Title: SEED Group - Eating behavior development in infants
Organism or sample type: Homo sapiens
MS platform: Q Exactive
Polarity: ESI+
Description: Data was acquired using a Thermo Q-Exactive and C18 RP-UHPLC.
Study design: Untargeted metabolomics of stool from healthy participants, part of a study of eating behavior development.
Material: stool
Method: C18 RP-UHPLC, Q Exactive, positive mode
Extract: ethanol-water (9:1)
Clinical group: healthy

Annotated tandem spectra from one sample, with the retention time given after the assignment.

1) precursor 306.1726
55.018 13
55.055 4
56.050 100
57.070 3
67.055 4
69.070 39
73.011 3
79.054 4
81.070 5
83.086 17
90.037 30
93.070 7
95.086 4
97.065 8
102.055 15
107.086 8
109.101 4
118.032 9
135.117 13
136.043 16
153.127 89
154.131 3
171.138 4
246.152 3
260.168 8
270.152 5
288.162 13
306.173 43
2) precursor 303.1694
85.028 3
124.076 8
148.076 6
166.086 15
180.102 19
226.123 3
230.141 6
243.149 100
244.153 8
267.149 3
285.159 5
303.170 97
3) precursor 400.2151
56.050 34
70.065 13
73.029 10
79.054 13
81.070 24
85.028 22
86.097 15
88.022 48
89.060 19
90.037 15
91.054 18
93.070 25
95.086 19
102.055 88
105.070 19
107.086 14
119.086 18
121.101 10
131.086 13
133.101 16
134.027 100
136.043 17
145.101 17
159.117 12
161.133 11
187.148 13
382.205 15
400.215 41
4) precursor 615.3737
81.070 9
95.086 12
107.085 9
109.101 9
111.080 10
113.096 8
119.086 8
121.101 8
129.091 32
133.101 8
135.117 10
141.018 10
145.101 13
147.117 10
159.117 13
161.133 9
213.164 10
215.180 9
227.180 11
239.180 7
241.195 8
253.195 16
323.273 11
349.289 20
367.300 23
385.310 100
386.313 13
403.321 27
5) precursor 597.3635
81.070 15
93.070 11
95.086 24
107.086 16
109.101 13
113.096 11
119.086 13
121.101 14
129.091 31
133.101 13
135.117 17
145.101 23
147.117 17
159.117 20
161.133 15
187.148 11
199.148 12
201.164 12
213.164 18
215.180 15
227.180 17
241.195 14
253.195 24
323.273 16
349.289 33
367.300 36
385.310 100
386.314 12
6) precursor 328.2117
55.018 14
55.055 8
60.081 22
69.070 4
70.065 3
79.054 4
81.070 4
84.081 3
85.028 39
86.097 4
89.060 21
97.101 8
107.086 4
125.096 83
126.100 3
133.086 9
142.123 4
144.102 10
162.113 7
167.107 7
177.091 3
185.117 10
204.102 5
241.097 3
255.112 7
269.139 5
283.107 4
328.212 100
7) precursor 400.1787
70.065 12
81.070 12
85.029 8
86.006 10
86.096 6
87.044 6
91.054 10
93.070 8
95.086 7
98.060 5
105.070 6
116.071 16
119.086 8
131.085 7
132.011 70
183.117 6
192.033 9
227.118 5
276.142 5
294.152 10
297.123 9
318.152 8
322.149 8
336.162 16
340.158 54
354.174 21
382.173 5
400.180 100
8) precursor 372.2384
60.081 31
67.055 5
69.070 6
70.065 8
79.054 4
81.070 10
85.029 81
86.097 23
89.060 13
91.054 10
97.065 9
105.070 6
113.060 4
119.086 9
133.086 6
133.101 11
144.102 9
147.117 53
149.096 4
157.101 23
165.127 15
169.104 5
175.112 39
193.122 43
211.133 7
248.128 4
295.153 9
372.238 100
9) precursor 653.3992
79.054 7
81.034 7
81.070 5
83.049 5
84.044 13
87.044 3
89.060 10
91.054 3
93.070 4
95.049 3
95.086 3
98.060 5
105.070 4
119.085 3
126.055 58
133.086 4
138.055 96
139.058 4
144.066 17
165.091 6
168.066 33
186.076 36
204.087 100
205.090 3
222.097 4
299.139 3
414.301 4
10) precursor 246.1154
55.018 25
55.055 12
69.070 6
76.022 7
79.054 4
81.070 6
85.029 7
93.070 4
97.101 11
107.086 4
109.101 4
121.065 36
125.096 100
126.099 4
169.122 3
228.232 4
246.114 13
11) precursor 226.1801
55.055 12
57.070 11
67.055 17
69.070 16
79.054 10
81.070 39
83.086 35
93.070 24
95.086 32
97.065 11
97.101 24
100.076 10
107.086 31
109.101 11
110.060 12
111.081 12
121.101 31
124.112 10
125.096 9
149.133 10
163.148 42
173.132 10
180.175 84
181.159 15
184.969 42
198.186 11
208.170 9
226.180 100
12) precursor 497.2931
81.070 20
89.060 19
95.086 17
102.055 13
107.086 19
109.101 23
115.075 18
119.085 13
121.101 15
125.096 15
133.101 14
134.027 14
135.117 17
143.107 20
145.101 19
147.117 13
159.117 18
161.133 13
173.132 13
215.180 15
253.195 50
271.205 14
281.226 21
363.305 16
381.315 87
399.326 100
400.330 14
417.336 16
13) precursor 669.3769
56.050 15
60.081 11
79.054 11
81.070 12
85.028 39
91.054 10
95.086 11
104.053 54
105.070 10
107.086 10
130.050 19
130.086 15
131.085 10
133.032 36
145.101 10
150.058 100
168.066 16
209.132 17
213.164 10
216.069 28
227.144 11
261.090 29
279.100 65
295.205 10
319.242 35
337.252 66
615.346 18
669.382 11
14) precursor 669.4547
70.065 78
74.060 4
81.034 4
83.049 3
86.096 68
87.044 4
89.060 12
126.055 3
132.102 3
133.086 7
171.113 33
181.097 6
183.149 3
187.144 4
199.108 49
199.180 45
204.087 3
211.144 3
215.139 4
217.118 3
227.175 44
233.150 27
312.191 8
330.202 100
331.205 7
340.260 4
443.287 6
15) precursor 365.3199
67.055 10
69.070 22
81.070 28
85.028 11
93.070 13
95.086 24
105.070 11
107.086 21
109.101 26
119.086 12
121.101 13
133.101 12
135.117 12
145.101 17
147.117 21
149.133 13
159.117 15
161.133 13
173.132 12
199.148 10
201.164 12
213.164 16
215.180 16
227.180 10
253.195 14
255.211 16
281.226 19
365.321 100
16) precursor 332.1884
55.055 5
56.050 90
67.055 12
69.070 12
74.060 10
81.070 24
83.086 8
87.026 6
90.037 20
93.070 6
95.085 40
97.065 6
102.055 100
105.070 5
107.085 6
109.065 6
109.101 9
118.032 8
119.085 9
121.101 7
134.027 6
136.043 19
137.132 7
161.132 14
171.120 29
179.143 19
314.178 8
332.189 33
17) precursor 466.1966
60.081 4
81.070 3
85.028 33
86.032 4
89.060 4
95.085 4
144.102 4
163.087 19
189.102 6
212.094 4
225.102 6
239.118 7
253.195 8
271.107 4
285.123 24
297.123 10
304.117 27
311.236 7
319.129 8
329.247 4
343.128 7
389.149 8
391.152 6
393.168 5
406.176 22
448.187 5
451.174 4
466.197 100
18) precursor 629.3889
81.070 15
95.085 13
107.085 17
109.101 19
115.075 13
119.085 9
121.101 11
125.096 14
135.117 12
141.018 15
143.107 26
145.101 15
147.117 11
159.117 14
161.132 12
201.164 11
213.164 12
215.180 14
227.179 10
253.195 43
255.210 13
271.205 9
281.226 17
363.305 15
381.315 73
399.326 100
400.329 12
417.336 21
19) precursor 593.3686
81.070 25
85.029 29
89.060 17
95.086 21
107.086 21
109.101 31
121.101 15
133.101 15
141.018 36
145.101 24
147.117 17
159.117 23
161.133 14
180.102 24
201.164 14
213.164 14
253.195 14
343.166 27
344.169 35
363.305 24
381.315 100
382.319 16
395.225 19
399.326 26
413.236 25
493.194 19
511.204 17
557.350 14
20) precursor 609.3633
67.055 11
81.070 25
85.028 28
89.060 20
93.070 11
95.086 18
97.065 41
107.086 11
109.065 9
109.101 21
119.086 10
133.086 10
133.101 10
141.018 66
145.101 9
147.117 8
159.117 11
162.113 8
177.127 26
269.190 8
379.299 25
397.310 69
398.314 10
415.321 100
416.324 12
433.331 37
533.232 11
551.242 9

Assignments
1 (306.1726): Likely formula C14H27NO4S ([M+H]+, ion C14H28NO4S+). Class: Carboxylic acids and derivatives. RT = 252 s.
Peak assignments: 306.173: precursor | 288.162: C14H26NO3S+ (H2O lost) | 270.152: C14H24NO2S+ (2 H2O lost) | 260.168: C13H26NO2S+ (CH2O2 lost) | 171.138: C10H19O2+ | 153.127: C10H17O+ | 136.043: C4H10NO2S+ | 135.117: C10H15+ | 118.032: C4H8NOS+ | 109.101: C8H13+ | 107.086: C8H11+ | 102.055: C4H8NO2+ | 97.065: C6H9O+ | 95.086: C7H11+ | 93.070: C7H9+ | 90.037: C3H8NS+ | 83.086: C6H11+ | 81.070: C6H9+ | 69.070: C5H9+ | 56.050: C3H6N+ | 55.018: C3H3O+
2 (303.1694): Ion formula C17H23N2O3+; adduct and structure open. Class: Tetrapyrroles and derivatives. RT = 272 s.
Peak assignments: 303.170: precursor | 285.159: C17H21N2O2+ (H2O lost) | 243.149: C15H19N2O+ (C2H4O2 lost) | 180.102: C10H14NO2+ | 166.086: C9H12NO2+ | 148.076: C9H10NO+ | 124.076: C7H10NO+
3 (400.2151): Precursor ion composition C20H34NO5S+; no structure assigned. RT = 240 s.
Peak assignments: 400.215: precursor | 382.205: C20H32NO4S+ (H2O lost) | 187.148: C14H19+ | 161.133: C12H17+ | 159.117: C12H15+ | 145.101: C11H13+ | 136.043: C4H10NO2S+ | 134.027: C4H8NO2S+ | 131.086: C10H11+ | 121.101: C9H13+ | 119.086: C9H11+ | 107.086: C8H11+ | 105.070: C8H9+ | 102.055: C4H8NO2+ | 95.086: C7H11+ | 93.070: C7H9+ | 91.054: C7H7+ | 90.037: C3H8NS+ | 88.022: C3H6NS+ | 86.097: C5H12N+ | 85.028: C4H5O2+ | 81.070: C6H9+ | 79.054: C6H7+ | 73.029: C3H5O2+ | 70.065: C4H8N+ | 56.050: C3H6N+
4 (615.3737): Likely formula C32H54O11 ([M+H]+, ion C32H55O11+). Class: Steroids and steroid derivatives. RT = 267 s.
Peak assignments: 403.321: C26H43O3+ | 385.310: C26H41O2+ | 323.273: C24H35+ | 253.195: C19H25+ | 241.195: C18H25+ | 239.180: C18H23+ | 227.180: C17H23+ | 215.180: C16H23+ | 213.164: C16H21+ | 161.133: C12H17+ | 159.117: C12H15+ | 147.117: C11H15+ | 145.101: C11H13+ | 141.018: C6H5O4+ | 135.117: C10H15+ | 129.091: C7H13O2+ | 121.101: C9H13+ | 119.086: C9H11+ | 113.096: C7H13O+ | 111.080: C7H11O+ | 109.101: C8H13+ | 107.085: C8H11+ | 95.086: C7H11+ | 81.070: C6H9+
5 (597.3635): Ion formula C32H53O10+; adduct and structure open. Class: Steroids and steroid derivatives. RT = 266 s.
Peak assignments: 385.310: C26H41O2+ | 367.300: C26H39O+ | 323.273: C24H35+ | 253.195: C19H25+ | 241.195: C18H25+ | 227.180: C17H23+ | 215.180: C16H23+ | 213.164: C16H21+ | 201.164: C15H21+ | 199.148: C15H19+ | 187.148: C14H19+ | 161.133: C12H17+ | 159.117: C12H15+ | 147.117: C11H15+ | 145.101: C11H13+ | 135.117: C10H15+ | 129.091: C7H13O2+ | 121.101: C9H13+ | 119.086: C9H11+ | 113.096: C7H13O+ | 109.101: C8H13+ | 107.086: C8H11+ | 95.086: C7H11+ | 93.070: C7H9+ | 81.070: C6H9+
6 (328.2117): CAR 10:2;O, C17H29NO5, [M+H]+; acylcarnitine by its class-specific fragments. RT = 235 s.
Peak assignments: 328.212: precursor | 269.139: C14H21O5+ (C3H9N lost) | 185.117: C10H17O3+ | 167.107: C10H15O2+ | 162.113: C7H16NO3+ | 144.102: C7H14NO2+ | 142.123: C8H16NO+ | 125.096: C8H13O+ | 107.086: C8H11+ | 97.101: C7H13+ | 86.097: C5H12N+ | 85.028: C4H5O2+ | 81.070: C6H9+ | 79.054: C6H7+ | 69.070: C5H9+ | 60.081: C3H10N+ | 55.055: C4H7+ | 55.018: C3H3O+
7 (400.1787): Level 4: C19H29NO6S | [M+H]+. RT = 231 s.
Peak assignments: 400.180: precursor | 354.174: C18H28NO4S+ (CH2O2 lost) | 340.158: C17H26NO4S+ (C2H4O2 lost) | 336.162: C18H26NO3S+ (CH2O2 + H2O lost) | 318.152: C18H24NO2S+ (CH6O4 lost) | 294.152: C16H24NO2S+ | 276.142: C16H22NOS+ | 192.033: C6H10NO4S+ | 183.117: C14H15+ | 132.011: C4H6NO2S+ | 131.085: C10H11+ | 119.086: C9H11+ | 116.071: C5H10NO2+ | 105.070: C8H9+ | 98.060: C5H8NO+ | 95.086: C7H11+ | 93.070: C7H9+ | 91.054: C7H7+ | 87.044: C4H7O2+ | 86.096: C5H12N+ | 86.006: C3H4NS+ | 85.029: C4H5O2+ | 81.070: C6H9+ | 70.065: C4H8N+
8 (372.2384): acylcarnitine; CAR 12:2;O2; C19H33NO6; [M+H]+. RT = 225 s.
Peak assignments: 372.238: precursor | 295.153: C16H23O5+ (C3H11NO lost) | 211.133: C12H19O3+ | 193.122: C12H17O2+ | 175.112: C12H15O+ | 165.127: C11H17O+ | 157.101: C12H13+ | 149.096: C10H13O+ | 147.117: C11H15+ | 144.102: C7H14NO2+ | 119.086: C9H11+ | 113.060: C6H9O2+ | 105.070: C8H9+ | 97.065: C6H9O+ | 91.054: C7H7+ | 89.060: C4H9O2+ | 86.097: C5H12N+ | 85.029: C4H5O2+ | 81.070: C6H9+ | 79.054: C6H7+ | 70.065: C4H8N+ | 69.070: C5H9+ | 67.055: C5H7+ | 60.081: C3H10N+
9 (653.3992): Likely formula C34H56N2O10 ([M+H]+, ion C34H57N2O10+). Class: Steroids and steroid derivatives. RT = 242 s.
Peak assignments: 204.087: C8H14NO5+ | 186.076: C8H12NO4+ | 168.066: C8H10NO3+ | 165.091: C10H13O2+ | 144.066: C6H10NO3+ | 138.055: C7H8NO2+ | 126.055: C6H8NO2+ | 98.060: C5H8NO+ | 84.044: C4H6NO+ | 83.049: C5H7O+ | 81.070: C6H9+ | 81.034: C5H5O+ | 79.054: C6H7+
Ranked candidates for C34H56N2O10 [M+H]+: CC(=O)NC1C(OC2CC3CC(O)CCC3(C)C3CCC4(C)C(C(C)CCC(=O)NCC(=O)O)CCC4C23)OC(CO)C(O)C1O: 0.30 | CC(=O)NC1C(OC2CCC3(C)C(C2)CC(O)C2C3CCC3(C)C(C(C)CCC(=O)NCC(=O)O)CCC23)OC(CO)C(O)C1O: 0.20 | none of these: 0.50
10 (246.1154): Ion formula C11H20NO3S+; adduct and structure open. Class: Carboxylic acids and derivatives. RT = 253 s.
Peak assignments: 246.114: precursor | 125.096: C8H13O+ | 121.065: C8H9O+ | 97.101: C7H13+ | 85.029: C4H5O2+ | 81.070: C6H9+ | 76.022: C2H6NS+ | 69.070: C5H9+ | 55.055: C4H7+ | 55.018: C3H3O+
11 (226.1801): Ion formula C13H24NO2+; adduct and structure open. RT = 261 s.
Peak assignments: 226.180: precursor | 208.170: C13H22NO+ (H2O lost) | 198.186: C12H24NO+ (CO lost) | 181.159: C12H21O+ (CH3NO lost) | 180.175: C12H22N+ (CH2O2 lost) | 173.132: C13H17+ (2 H2O + NH3 lost) | 163.148: C12H19+ (CH5NO2 lost) | 149.133: C11H17+ (C2H7NO2 lost) | 125.096: C8H13O+ | 124.112: C8H14N+ | 121.101: C9H13+ | 111.081: C7H11O+ | 110.060: C6H8NO+ | 109.101: C8H13+ | 107.086: C8H11+ | 100.076: C5H10NO+ | 97.101: C7H13+ | 97.065: C6H9O+ | 95.086: C7H11+ | 93.070: C7H9+ | 83.086: C6H11+ | 81.070: C6H9+ | 79.054: C6H7+ | 69.070: C5H9+ | 67.055: C5H7+ | 57.070: C4H9+ | 55.055: C4H7+
12 (497.2931): Ion formula C27H45O6S+; adduct and structure open. Class: Steroids and steroid derivatives. RT = 262 s.
Peak assignments: 417.336: C27H45O3+ (SO3 lost) | 399.326: C27H43O2+ (H2O4S lost) | 281.226: C21H29+ | 271.205: C19H27O+ | 253.195: C19H25+ | 215.180: C16H23+ | 173.132: C13H17+ | 161.133: C12H17+ | 159.117: C12H15+ | 147.117: C11H15+ | 145.101: C11H13+ | 143.107: C8H15O2+ | 135.117: C10H15+ | 125.096: C8H13O+ | 121.101: C9H13+ | 119.085: C9H11+ | 115.075: C6H11O2+ | 109.101: C8H13+ | 107.086: C8H11+ | 95.086: C7H11+ | 81.070: C6H9+
13 (669.3769): Likely formula C34H56N2O9S ([M+H]+, ion C34H57N2O9S+). Class: Steroids and steroid derivatives. RT = 278 s.
Peak assignments: 669.382: precursor | 615.346: C34H51N2O6S+ (3 H2O lost) | 227.144: C16H19O+ | 216.069: C9H14NO3S+ | 213.164: C16H21+ | 168.066: C8H10NO3+ | 150.058: C5H12NO2S+ | 145.101: C11H13+ | 133.032: C5H9O2S+ | 131.085: C10H11+ | 130.086: C6H12NO2+ | 130.050: C5H8NO3+ | 107.086: C8H11+ | 105.070: C8H9+ | 104.053: C4H10NS+ | 95.086: C7H11+ | 91.054: C7H7+ | 85.028: C4H5O2+ | 81.070: C6H9+ | 79.054: C6H7+ | 60.081: C3H10N+ | 56.050: C3H6N+
Ranked candidates for C34H56N2O9S [M+H]+: CSCCC(NC(=O)CCC(NC(=O)CCC(C)C1CCC2C3C(O)CC4CC(O)CCC4(C)C3CC(O)C12C)C(=O)O)C(=O)O (in silico): 0.20 | none of these: 0.80
14 (669.4547): Likely formula C33H60N6O8 ([M+H]+, ion C33H61N6O8+). RT = 233 s.
Peak assignments: 443.287: C21H39N4O6+ | 330.202: C15H28N3O5+ | 312.191: C15H26N3O4+ | 233.150: C10H21N2O4+ | 227.175: C12H23N2O2+ | 199.180: C11H23N2O+ | 199.108: C9H15N2O3+ | 181.097: C9H13N2O2+ | 171.113: C8H15N2O2+ | 86.096: C5H12N+ | 74.060: C3H8NO+ | 70.065: C4H8N+
15 (365.3199): Ion formula C27H41+; adduct and structure open. Class: Steroids and steroid derivatives. RT = 292 s.
Peak assignments: 365.321: precursor | 281.226: C21H29+ (C6H12 lost) | 255.211: C19H27+ | 253.195: C19H25+ | 227.180: C17H23+ | 215.180: C16H23+ | 213.164: C16H21+ | 201.164: C15H21+ | 199.148: C15H19+ | 173.132: C13H17+ | 161.133: C12H17+ | 159.117: C12H15+ | 149.133: C11H17+ | 147.117: C11H15+ | 145.101: C11H13+ | 135.117: C10H15+ | 121.101: C9H13+ | 119.086: C9H11+ | 109.101: C8H13+ | 107.086: C8H11+ | 105.070: C8H9+ | 95.086: C7H11+ | 93.070: C7H9+ | 81.070: C6H9+ | 69.070: C5H9+ | 67.055: C5H7+
Ranked candidates for C27H44O2 [M+H-2H2O]+: CC(C)=CCCC(C)C1CCC2C3C(O)C=C4CC(O)CCC4(C)C3CCC12C: 0.09 | cholesta-5,7-dien-3beta,25-diol, CC(CCCC(C)(C)O)C1CCC2C3=CC=C4CC(O)CCC4(C)C3CCC21C: 0.04 | none of these: 0.87
16 (332.1884): Ion formula C16H30NO4S+; adduct and structure open. Class: Carboxylic acids and derivatives. RT = 274 s.
Peak assignments: 332.189: precursor | 314.178: C16H28NO3S+ (H2O lost) | 179.143: C12H19O+ | 171.120: C10H19S+ | 161.132: C12H17+ | 137.132: C10H17+ | 136.043: C4H10NO2S+ | 134.027: C4H8NO2S+ | 121.101: C9H13+ | 119.085: C9H11+ | 118.032: C4H8NOS+ | 109.101: C8H13+ | 109.065: C7H9O+ | 107.085: C8H11+ | 105.070: C8H9+ | 102.055: C4H8NO2+ | 97.065: C6H9O+ | 95.085: C7H11+ | 93.070: C7H9+ | 90.037: C3H8NS+ | 87.026: C4H7S+ | 83.086: C6H11+ | 81.070: C6H9+ | 74.060: C3H8NO+ | 69.070: C5H9+ | 67.055: C5H7+ | 56.050: C3H6N+ | 55.055: C4H7+
17 (466.1966): Likely formula C25H27N3O6 ([M+H]+, ion C25H28N3O6+). Class: Tetrapyrroles and derivatives. RT = 264 s.
Peak assignments: 466.197: precursor | 451.174: C24H25N3O6+• | 448.187: C25H26N3O5+ (H2O lost) | 406.176: C23H24N3O4+ (C2H4O2 lost) | 393.168: C22H23N3O4+• | 389.149: C23H21N2O4+ (C2H7NO2 lost) | 343.128: C18H19N2O5+ | 319.129: C16H19N2O5+ | 304.117: C16H18NO5+ | 297.123: C17H17N2O3+ | 285.123: C16H17N2O3+ | 271.107: C15H15N2O3+ | 253.195: C19H25+ | 239.118: C15H15N2O+ | 225.102: C14H13N2O+ | 212.094: C13H12N2O+• | 189.102: C11H13N2O+ | 163.087: C9H11N2O+ | 144.102: C7H14NO2+ | 95.085: C7H11+ | 85.028: C4H5O2+ | 81.070: C6H9+ | 60.081: C3H10N+
Ranked candidates for C25H27N3O6 [M+H]+: Uroerythrin, C=CC1=C(C)C(=O)N=C1C=c1[nH]c(=Cc2[nH]c(O)c(C)c2CCC(=O)O)c(CCC(=O)O)c1C: 0.29 | C=CC1=C(C)C(=Cc2[nH]c(C=C3NC(=O)C(C)=C3CCC(=O)O)c(CCC(=O)O)c2C)NC1=O: 0.25 | none of these: 0.46
18 (629.3889): Likely formula C33H56O11 ([M+H]+, ion C33H57O11+). Class: Steroids and steroid derivatives. RT = 271 s.
Peak assignments: 417.336: C27H45O3+ | 399.326: C27H43O2+ | 281.226: C21H29+ | 271.205: C19H27O+ | 255.210: C19H27+ | 253.195: C19H25+ | 227.179: C17H23+ | 215.180: C16H23+ | 213.164: C16H21+ | 201.164: C15H21+ | 161.132: C12H17+ | 159.117: C12H15+ | 147.117: C11H15+ | 145.101: C11H13+ | 143.107: C8H15O2+ | 141.018: C6H5O4+ | 135.117: C10H15+ | 125.096: C8H13O+ | 121.101: C9H13+ | 119.085: C9H11+ | 115.075: C6H11O2+ | 109.101: C8H13+ | 107.085: C8H11+ | 95.085: C7H11+ | 81.070: C6H9+
19 (593.3686): Ion formula C33H53O9+; adduct and structure open. Class: Steroids and steroid derivatives. RT = 280 s.
Peak assignments: 557.350: C33H49O7+ (2 H2O lost) | 399.326: C27H43O2+ | 381.315: C27H41O+ | 363.305: C27H39+ | 253.195: C19H25+ | 213.164: C16H21+ | 201.164: C15H21+ | 161.133: C12H17+ | 159.117: C12H15+ | 147.117: C11H15+ | 145.101: C11H13+ | 141.018: C6H5O4+ | 121.101: C9H13+ | 109.101: C8H13+ | 107.086: C8H11+ | 95.086: C7H11+ | 85.029: C4H5O2+ | 81.070: C6H9+
20 (609.3633): Ion formula C33H53O10+; adduct and structure open. Class: Steroids and steroid derivatives. RT = 287 s.
Peak assignments: 433.331: C27H45O4+ | 415.321: C27H43O3+ | 397.310: C27H41O2+ | 379.299: C27H39O+ | 269.190: C19H25O+ | 177.127: C12H17O+ | 159.117: C12H15+ | 147.117: C11H15+ | 145.101: C11H13+ | 141.018: C6H5O4+ | 119.086: C9H11+ | 109.101: C8H13+ | 109.065: C7H9O+ | 107.086: C8H11+ | 97.065: C6H9O+ | 95.086: C7H11+ | 93.070: C7H9+ | 89.060: C4H9O2+ | 85.028: C4H5O2+ | 81.070: C6H9+ | 67.055: C5H7+
